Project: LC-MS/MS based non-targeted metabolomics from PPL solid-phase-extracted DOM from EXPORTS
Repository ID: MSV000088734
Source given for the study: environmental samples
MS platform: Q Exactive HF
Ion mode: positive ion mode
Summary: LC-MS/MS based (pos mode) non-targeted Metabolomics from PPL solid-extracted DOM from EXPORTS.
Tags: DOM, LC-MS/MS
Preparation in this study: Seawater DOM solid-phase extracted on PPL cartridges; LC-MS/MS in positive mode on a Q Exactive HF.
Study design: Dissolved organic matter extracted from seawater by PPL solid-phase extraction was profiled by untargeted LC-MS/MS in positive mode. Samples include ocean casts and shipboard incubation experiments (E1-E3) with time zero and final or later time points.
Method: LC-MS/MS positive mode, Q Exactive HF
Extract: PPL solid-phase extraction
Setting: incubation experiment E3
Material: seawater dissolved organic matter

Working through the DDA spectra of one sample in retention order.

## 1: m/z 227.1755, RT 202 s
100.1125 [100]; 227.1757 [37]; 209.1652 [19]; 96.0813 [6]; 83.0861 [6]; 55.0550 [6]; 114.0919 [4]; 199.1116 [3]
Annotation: Ion formula C12H23N2O2+; adduct and structure open. (p = 1.00).
Annotated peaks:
  55.0550 C4H7+
  83.0861 C6H11+
  96.0813 C6H10N+
  100.1125 C6H14N+
  114.0919 C6H12NO+
  209.1652 C12H21N2O+
  227.1757 C12H23N2O2+ (precursor)

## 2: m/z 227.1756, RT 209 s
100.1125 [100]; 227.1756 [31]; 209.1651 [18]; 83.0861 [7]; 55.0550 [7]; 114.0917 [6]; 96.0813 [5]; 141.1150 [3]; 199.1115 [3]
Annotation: Ion formula C12H23N2O2+; adduct and structure open. (p = 1.00).
Annotated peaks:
  55.0550 C4H7+
  83.0861 C6H11+
  96.0813 C6H10N+
  100.1125 C6H14N+
  114.0917 C6H12NO+
  209.1651 C12H21N2O+
  227.1756 C12H23N2O2+ (precursor)

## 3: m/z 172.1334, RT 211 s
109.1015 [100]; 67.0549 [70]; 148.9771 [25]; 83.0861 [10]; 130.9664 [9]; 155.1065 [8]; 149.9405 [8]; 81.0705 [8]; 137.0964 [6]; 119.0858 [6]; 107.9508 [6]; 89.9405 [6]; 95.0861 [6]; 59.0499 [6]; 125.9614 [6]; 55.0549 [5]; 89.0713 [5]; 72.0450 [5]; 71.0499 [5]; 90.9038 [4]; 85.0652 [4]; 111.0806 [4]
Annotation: C9H18NO2+; most likely C9H14O2 as [M+NH4]+. No structure assigned. (p = 0.93).
Annotated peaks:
  55.0549 C4H7+
  59.0499 C3H7O+
  67.0549 C5H7+
  71.0499 C4H7O+
  81.0705 C6H9+
  83.0861 C6H11+
  95.0861 C7H11+
  109.1015 C8H13+
  119.0858 C9H11+
  137.0964 C9H13O+
  155.1065 C9H15O2+

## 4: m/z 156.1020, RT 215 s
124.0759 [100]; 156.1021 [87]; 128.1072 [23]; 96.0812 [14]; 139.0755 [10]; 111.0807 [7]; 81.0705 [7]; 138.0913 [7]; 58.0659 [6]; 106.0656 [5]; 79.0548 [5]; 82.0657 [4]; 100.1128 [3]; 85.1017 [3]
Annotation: Ion formula C8H14NO2+; adduct and structure open. (p = 1.00).
Annotated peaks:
  58.0659 C3H8N+
  79.0548 C6H7+
  81.0705 C6H9+
  82.0657 C5H8N+
  96.0812 C6H10N+
  106.0656 C7H8N+
  111.0807 C7H11O+
  124.0759 C7H10NO+
  128.1072 C7H14NO+
  138.0913 C8H12NO+
  139.0755 C8H11O2+
  156.1021 C8H14NO2+ (precursor)

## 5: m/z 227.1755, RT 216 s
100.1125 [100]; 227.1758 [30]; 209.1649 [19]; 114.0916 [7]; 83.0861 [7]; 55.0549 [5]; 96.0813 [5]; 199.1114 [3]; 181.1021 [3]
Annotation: Ion formula C12H23N2O2+; adduct and structure open. (p = 0.98).
Chance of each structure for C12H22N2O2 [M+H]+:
  1,8-diazacyclotetradecane-2,7-dione, O=C1CCCCC(=O)NCCCCCCN1 (0.23)
  other (0.77)
Annotated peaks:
  55.0549 C4H7+
  83.0861 C6H11+
  96.0813 C6H10N+
  100.1125 C6H14N+
  114.0916 C6H12NO+
  209.1649 C12H21N2O+
  227.1758 C12H23N2O2+ (precursor)

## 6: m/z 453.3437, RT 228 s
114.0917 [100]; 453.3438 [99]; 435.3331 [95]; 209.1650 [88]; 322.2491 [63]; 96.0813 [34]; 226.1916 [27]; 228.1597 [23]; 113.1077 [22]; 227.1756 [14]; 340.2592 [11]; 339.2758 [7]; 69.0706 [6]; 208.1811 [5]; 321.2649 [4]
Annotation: Ion formula C24H45N4O4+; adduct and structure open. (p = 0.99).
Annotated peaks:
  69.0706 C5H9+
  96.0813 C6H10N+
  113.1077 C6H13N2+
  114.0917 C6H12NO+
  208.1811 C12H22N3+
  209.1650 C12H21N2O+
  226.1916 C12H24N3O+
  227.1756 C12H23N2O2+
  228.1597 C12H22NO3+
  321.2649 C18H33N4O+
  322.2491 C18H32N3O2+
  339.2758 C18H35N4O2+
  435.3331 C24H43N4O3+
  453.3438 C24H45N4O4+ (precursor)

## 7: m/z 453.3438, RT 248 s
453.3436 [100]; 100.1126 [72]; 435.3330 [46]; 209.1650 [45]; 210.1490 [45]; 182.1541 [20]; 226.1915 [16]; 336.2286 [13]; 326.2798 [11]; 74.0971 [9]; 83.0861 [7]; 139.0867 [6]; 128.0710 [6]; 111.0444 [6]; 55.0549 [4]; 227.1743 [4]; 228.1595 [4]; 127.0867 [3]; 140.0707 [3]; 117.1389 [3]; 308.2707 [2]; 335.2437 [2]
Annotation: Ion formula C24H45N4O4+; adduct and structure open. (p = 1.00).
Annotated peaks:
  55.0549 C4H7+
  74.0971 C4H12N+
  83.0861 C6H11+
  100.1126 C6H14N+
  111.0444 C6H7O2+
  127.0867 C6H11N2O+
  128.0710 C6H10NO2+
  139.0867 C7H11N2O+
  182.1541 C11H20NO+
  209.1650 C12H21N2O+
  210.1490 C12H20NO2+
  226.1915 C12H24N3O+
  228.1595 C12H22NO3+
  336.2286 C18H30N3O3+
  453.3436 C24H45N4O4+ (precursor)

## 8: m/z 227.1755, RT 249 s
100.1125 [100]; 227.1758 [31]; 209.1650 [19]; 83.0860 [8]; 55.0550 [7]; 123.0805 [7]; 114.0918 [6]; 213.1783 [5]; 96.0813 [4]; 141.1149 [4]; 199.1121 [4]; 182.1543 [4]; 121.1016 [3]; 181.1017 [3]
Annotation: Ion formula C12H23N2O2+; adduct and structure open. (p = 0.98).
Annotated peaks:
  55.0550 C4H7+
  83.0860 C6H11+
  96.0813 C6H10N+
  100.1125 C6H14N+
  114.0918 C6H12NO+
  123.0805 C8H11O+
  209.1650 C12H21N2O+
  227.1758 C12H23N2O2+ (precursor)

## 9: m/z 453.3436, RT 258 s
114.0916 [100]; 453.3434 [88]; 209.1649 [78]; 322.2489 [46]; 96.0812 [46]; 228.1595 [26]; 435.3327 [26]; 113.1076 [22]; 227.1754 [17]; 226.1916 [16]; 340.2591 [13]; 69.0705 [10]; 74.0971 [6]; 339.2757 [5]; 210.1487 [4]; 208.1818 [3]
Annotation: Ion formula C24H45N4O4+; adduct and structure open. Likely class: Lactams. (p = 0.99).
Annotated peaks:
  69.0705 C5H9+
  74.0971 C4H12N+
  96.0812 C6H10N+
  113.1076 C6H13N2+
  114.0916 C6H12NO+
  209.1649 C12H21N2O+
  226.1916 C12H24N3O+
  227.1754 C12H23N2O2+
  228.1595 C12H22NO3+
  339.2757 C18H35N4O2+
  453.3434 C24H45N4O4+ (precursor)

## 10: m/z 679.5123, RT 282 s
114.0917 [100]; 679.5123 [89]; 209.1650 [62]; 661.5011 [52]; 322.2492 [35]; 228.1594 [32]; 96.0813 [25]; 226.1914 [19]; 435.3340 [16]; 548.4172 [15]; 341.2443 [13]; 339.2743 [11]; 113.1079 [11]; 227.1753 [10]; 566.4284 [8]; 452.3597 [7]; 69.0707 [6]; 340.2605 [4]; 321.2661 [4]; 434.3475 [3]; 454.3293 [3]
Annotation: Ion formula C36H67N6O6+; adduct and structure open. Likely class: Lactams. (p = 0.90).
Annotated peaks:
  69.0707 C5H9+
  96.0813 C6H10N+
  113.1079 C6H13N2+
  114.0917 C6H12NO+
  209.1650 C12H21N2O+
  226.1914 C12H24N3O+
  227.1753 C12H23N2O2+
  228.1594 C12H22NO3+
  322.2492 C18H32N3O2+
  341.2443 C18H33N2O4+
  435.3340 C24H43N4O3+
  452.3597 C24H46N5O3+
  548.4172 C30H54N5O4+
  566.4284 C30H56N5O5+
  679.5123 C36H67N6O6+ (precursor)

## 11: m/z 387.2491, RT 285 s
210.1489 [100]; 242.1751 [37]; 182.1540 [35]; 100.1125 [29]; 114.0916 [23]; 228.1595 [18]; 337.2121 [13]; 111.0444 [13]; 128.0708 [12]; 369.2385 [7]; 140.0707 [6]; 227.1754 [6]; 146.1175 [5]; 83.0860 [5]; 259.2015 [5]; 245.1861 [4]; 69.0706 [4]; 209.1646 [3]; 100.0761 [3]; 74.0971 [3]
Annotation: C19H35N2O6+; most likely C19H34N2O6 as [M+H]+. No structure assigned. (p = 0.99).
Annotated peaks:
  83.0860 C6H11+
  100.1125 C6H14N+
  111.0444 C6H7O2+
  114.0916 C6H12NO+
  128.0708 C6H10NO2+
  140.0707 C7H10NO2+
  146.1175 C7H16NO2+
  182.1540 C11H20NO+
  210.1489 C12H20NO2+
  227.1754 C12H23N2O2+
  228.1595 C12H22NO3+
  242.1751 C13H24NO3+
  245.1861 C12H25N2O3+
  259.2015 C13H27N2O3+
  369.2385 C19H33N2O5+

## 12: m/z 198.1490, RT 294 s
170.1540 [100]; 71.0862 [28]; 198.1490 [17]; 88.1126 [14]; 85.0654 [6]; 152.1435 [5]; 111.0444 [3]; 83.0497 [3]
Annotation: Ion formula C11H20NO2+; adduct and structure open. (p = 1.00).
Annotated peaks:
  71.0862 C5H11+
  85.0654 C5H9O+
  88.1126 C5H14N+
  152.1435 C10H18N+
  170.1540 C10H20NO+
  198.1490 C11H20NO2+ (precursor)

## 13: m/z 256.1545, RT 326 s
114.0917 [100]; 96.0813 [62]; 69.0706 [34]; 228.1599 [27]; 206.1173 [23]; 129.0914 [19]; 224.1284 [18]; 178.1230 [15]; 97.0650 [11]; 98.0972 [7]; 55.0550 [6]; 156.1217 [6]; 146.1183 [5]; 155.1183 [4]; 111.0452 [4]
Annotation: Ion formula C13H22NO4+; adduct and structure open. Likely class: Fatty Acyls. (p = 1.00).
Annotated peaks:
  55.0550 C4H7+
  69.0706 C5H9+
  96.0813 C6H10N+
  97.0650 C6H9O+
  98.0972 C6H12N+
  114.0917 C6H12NO+
  129.0914 C7H13O2+
  146.1183 C7H16NO2+
  178.1230 C11H16NO+
  206.1173 C12H16NO2+
  224.1284 C12H18NO3+
  228.1599 C12H22NO3+

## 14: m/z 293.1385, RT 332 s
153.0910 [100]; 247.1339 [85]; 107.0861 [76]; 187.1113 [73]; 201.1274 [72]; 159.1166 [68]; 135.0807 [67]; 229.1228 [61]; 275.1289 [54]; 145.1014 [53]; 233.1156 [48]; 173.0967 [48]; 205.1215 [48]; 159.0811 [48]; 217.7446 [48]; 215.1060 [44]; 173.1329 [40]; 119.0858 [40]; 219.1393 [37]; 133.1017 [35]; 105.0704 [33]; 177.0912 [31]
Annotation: C16H21O5+; most likely C16H20O5 as [M+H]+. No structure assigned. (p = 0.86).
Chance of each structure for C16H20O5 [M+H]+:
  CC1C2(C)C(=O)OCC2(C)C23CC4OC4(C)C12CC(=O)O3 (0.10)
  other (0.90)
Annotated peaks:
  105.0704 C8H9+
  107.0861 C8H11+
  119.0858 C9H11+
  133.1017 C10H13+
  135.0807 C9H11O+
  145.1014 C11H13+
  153.0910 C9H13O2+
  159.0811 C11H11O+
  159.1166 C12H15+
  173.0967 C12H13O+
  173.1329 C13H17+
  177.0912 C11H13O2+
  187.1113 C13H15O+
  201.1274 C14H17O+
  219.1393 C14H19O2+
  229.1228 C15H17O2+
  247.1339 C15H19O3+
  275.1289 C16H19O4+

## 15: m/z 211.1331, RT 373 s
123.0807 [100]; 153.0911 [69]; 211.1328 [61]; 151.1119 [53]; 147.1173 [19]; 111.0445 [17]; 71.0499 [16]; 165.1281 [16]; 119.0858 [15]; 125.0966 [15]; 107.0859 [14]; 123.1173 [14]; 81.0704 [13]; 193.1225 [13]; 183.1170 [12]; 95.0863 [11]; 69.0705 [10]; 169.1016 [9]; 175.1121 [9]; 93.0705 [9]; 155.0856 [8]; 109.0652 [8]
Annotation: Ion formula C12H19O3+; adduct and structure open. (p = 1.00).
Annotated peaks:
  69.0705 C5H9+
  71.0499 C4H7O+
  81.0704 C6H9+
  93.0705 C7H9+
  95.0863 C7H11+
  107.0859 C8H11+
  109.0652 C7H9O+
  111.0445 C6H7O2+
  119.0858 C9H11+
  123.0807 C8H11O+
  123.1173 C9H15+
  125.0966 C8H13O+
  147.1173 C11H15+
  151.1119 C10H15O+
  153.0911 C9H13O2+
  165.1281 C11H17O+
  175.1121 C12H15O+
  193.1225 C12H17O2+
  211.1328 C12H19O3+ (precursor)

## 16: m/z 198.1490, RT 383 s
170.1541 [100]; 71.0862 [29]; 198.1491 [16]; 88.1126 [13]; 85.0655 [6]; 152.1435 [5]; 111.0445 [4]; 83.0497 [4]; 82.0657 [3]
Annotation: Ion formula C11H20NO2+; adduct and structure open. Possibly formed in the source. (p = 1.00).
Annotated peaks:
  71.0862 C5H11+
  85.0655 C5H9O+
  88.1126 C5H14N+
  152.1435 C10H18N+
  170.1541 C10H20NO+
  198.1491 C11H20NO2+ (precursor)

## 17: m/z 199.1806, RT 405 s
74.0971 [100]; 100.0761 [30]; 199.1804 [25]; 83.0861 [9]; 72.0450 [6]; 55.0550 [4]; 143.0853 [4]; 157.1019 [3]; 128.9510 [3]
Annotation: C11H23N2O+; most likely C11H22N2O as [M+H]+. No structure assigned. (p = 0.94).
Chance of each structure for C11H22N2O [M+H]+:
  3-cyclohexyl-1,1-diethylurea, CCN(CC)C(=O)NC1CCCCC1 (0.20)
  other (0.80)
Annotated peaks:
  55.0550 C4H7+
  72.0450 C3H6NO+
  74.0971 C4H12N+
  83.0861 C6H11+
  100.0761 C5H10NO+
  199.1804 C11H23N2O+ (precursor)

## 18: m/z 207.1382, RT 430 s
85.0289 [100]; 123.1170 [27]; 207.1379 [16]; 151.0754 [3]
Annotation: Ion formula C13H19O2+; adduct and structure open. (p = 1.00).
Chance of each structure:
  CC(O)=CC(=O)C1=C(C)C=CCC1(C)C as [M+H]+ (in silico) (0.07)
  CC(=O)CC(=O)C1=C(C)CC(O)CC1(C)C as [M+H-H2O]+ (0.03)
  other (0.90)
Annotated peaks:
  85.0289 C4H5O2+
  123.1170 C9H15+
  207.1379 C13H19O2+ (precursor)

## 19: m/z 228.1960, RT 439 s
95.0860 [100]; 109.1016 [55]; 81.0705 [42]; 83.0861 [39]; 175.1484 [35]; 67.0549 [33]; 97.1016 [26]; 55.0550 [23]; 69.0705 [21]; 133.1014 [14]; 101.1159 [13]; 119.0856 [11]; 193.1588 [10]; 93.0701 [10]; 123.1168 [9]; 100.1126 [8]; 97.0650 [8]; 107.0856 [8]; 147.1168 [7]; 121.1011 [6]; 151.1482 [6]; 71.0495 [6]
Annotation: Ion formula C13H26NO2+; adduct and structure open. Likely class: Fatty Acyls. (p = 1.00).
Annotated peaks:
  55.0550 C4H7+
  67.0549 C5H7+
  69.0705 C5H9+
  71.0495 C4H7O+
  81.0705 C6H9+
  83.0861 C6H11+
  93.0701 C7H9+
  95.0860 C7H11+
  97.0650 C6H9O+
  97.1016 C7H13+
  100.1126 C6H14N+
  107.0856 C8H11+
  109.1016 C8H13+
  119.0856 C9H11+
  121.1011 C9H13+
  123.1168 C9H15+
  133.1014 C10H13+
  147.1168 C11H15+
  151.1482 C11H19+
  175.1484 C13H19+
  193.1588 C13H21O+

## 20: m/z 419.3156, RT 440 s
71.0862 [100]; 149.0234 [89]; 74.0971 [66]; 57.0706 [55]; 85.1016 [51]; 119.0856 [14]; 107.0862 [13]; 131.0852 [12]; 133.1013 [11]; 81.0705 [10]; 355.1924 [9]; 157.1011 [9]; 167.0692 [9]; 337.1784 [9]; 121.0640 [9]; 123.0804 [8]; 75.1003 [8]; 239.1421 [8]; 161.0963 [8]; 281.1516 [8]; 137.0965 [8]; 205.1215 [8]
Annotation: C26H43O4+; most likely C26H42O4 as [M+H]+. No structure assigned. (p = 0.93).
Chance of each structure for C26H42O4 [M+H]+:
  Diisononyl phthalate, CC(C)CCCCCCOC(=O)c1ccccc1C(=O)OCCCCCCC(C)C (0.30)
  Bis(3,5,5-trimethylhexyl) phthalate, CC(CCOC(=O)c1ccccc1C(=O)OCCC(C)CC(C)(C)C)CC(C)(C)C (0.06)
  CC(C)CCCCCCCOC(=O)c1ccccc1C(=O)OCCCCCC(C)C (0.03)
  other (0.61)
Annotated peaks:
  57.0706 C4H9+
  71.0862 C5H11+
  81.0705 C6H9+
  85.1016 C6H13+
  107.0862 C8H11+
  119.0856 C9H11+
  123.0804 C8H11O+
  131.0852 C10H11+
  133.1013 C10H13+
  137.0965 C9H13O+
  149.0234 C8H5O3+
  157.1011 C12H13+
  161.0963 C11H13O+

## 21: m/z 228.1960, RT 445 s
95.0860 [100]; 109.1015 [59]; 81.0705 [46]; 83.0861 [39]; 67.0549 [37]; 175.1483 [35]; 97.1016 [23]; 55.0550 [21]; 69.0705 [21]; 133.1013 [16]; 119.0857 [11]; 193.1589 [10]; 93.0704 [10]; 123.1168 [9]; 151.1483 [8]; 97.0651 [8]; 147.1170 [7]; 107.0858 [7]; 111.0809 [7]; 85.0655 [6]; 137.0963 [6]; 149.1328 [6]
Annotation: Ion formula C13H26NO2+; adduct and structure open. (p = 1.00).
Annotated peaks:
  55.0550 C4H7+
  67.0549 C5H7+
  69.0705 C5H9+
  81.0705 C6H9+
  83.0861 C6H11+
  85.0655 C5H9O+
  93.0704 C7H9+
  95.0860 C7H11+
  97.0651 C6H9O+
  97.1016 C7H13+
  107.0858 C8H11+
  109.1015 C8H13+
  111.0809 C7H11O+
  119.0857 C9H11+
  123.1168 C9H15+
  133.1013 C10H13+
  147.1170 C11H15+
  149.1328 C11H17+
  151.1483 C11H19+
  175.1483 C13H19+
  193.1589 C13H21O+

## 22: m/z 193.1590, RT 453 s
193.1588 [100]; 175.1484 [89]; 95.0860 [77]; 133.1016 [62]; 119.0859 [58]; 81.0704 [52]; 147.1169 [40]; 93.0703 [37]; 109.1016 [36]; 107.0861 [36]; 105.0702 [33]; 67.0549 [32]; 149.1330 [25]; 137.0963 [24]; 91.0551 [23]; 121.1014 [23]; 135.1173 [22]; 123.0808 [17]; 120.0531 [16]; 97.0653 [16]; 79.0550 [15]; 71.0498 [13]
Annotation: Ion formula C13H21O+; adduct and structure open. Possibly formed in the source. (p = 1.00).
Annotated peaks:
  67.0549 C5H7+
  71.0498 C4H7O+
  79.0550 C6H7+
  81.0704 C6H9+
  91.0551 C7H7+
  93.0703 C7H9+
  95.0860 C7H11+
  97.0653 C6H9O+
  105.0702 C8H9+
  107.0861 C8H11+
  109.1016 C8H13+
  119.0859 C9H11+
  121.1014 C9H13+
  123.0808 C8H11O+
  133.1016 C10H13+
  135.1173 C10H15+
  137.0963 C9H13O+
  147.1169 C11H15+
  149.1330 C11H17+
  175.1484 C13H19+
  193.1588 C13H21O+ (precursor)

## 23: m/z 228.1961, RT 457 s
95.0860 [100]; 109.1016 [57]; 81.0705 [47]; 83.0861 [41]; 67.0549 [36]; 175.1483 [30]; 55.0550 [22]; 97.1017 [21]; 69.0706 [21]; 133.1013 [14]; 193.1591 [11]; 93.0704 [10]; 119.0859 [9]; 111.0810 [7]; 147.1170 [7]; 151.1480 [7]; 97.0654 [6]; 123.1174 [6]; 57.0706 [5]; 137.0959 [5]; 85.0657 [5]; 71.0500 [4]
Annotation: Ion formula C13H26NO2+; adduct and structure open. Likely class: Fatty Acyls. (p = 1.00).
Annotated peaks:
  55.0550 C4H7+
  57.0706 C4H9+
  67.0549 C5H7+
  69.0706 C5H9+
  71.0500 C4H7O+
  81.0705 C6H9+
  83.0861 C6H11+
  85.0657 C5H9O+
  93.0704 C7H9+
  95.0860 C7H11+
  97.0654 C6H9O+
  97.1017 C7H13+
  109.1016 C8H13+
  111.0810 C7H11O+
  119.0859 C9H11+
  123.1174 C9H15+
  133.1013 C10H13+
  147.1170 C11H15+
  151.1480 C11H19+
  175.1483 C13H19+
  193.1591 C13H21O+

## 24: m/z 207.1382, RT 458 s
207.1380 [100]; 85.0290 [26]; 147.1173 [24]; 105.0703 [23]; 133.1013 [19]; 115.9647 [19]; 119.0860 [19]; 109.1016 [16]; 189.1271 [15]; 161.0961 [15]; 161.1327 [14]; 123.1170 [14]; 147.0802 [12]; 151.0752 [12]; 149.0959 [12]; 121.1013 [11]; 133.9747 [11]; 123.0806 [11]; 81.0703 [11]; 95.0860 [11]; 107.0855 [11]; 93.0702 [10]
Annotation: Ion formula C13H19O2+; adduct and structure open. (p = 1.00).
Annotated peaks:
  81.0703 C6H9+
  85.0290 C4H5O2+
  93.0702 C7H9+
  95.0860 C7H11+
  105.0703 C8H9+
  107.0855 C8H11+
  109.1016 C8H13+
  119.0860 C9H11+
  121.1013 C9H13+
  123.0806 C8H11O+
  123.1170 C9H15+
  133.1013 C10H13+
  147.0802 C10H11O+
  147.1173 C11H15+
  149.0959 C10H13O+
  151.0752 C9H11O2+
  161.0961 C11H13O+
  161.1327 C12H17+
  189.1271 C13H17O+
  207.1380 C13H19O2+ (precursor)

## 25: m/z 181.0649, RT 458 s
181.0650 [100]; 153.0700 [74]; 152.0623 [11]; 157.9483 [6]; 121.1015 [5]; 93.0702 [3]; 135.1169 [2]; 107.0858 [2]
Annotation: Ion formula C13H9O+; adduct and structure open. (p = 1.00).
Chance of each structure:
  Fluorenone, O=C1c2ccccc2-c2ccccc21 as [M+H]+ (0.30)
  2-phenylbenzoic acid, O=C(O)c1ccccc1-c1ccccc1 as [M+H-H2O]+ (0.03)
  other (0.67)
Annotated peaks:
  152.0623 C12H8+•
  153.0700 C12H9+
  181.0650 C13H9O+ (precursor)
